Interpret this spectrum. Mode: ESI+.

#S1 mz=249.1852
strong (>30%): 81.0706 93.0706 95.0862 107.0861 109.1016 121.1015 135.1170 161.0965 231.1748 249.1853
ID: Composition C16H25O2+; not identified further. Elutes at 910 s.
Fragment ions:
  81.0706 C6H9+
  93.0706 C7H9+
  95.0862 C7H11+
  107.0861 C8H11+
  109.1016 C8H13+
  121.1015 C9H13+
  135.1170 C10H15+
  161.0965 C11H13O+
  231.1748 C16H23O+
  249.1853 C16H25O2+ (precursor)

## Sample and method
Sample origin: Mus musculus
Acquired on: Q-Exactive
Study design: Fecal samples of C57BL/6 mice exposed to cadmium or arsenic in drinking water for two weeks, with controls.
Medium: drinking water
Time: 2 weeks exposure
Method: nanoLC Q-Exactive positive DDA
Material: feces
Strain: C57BL/6
Dataset: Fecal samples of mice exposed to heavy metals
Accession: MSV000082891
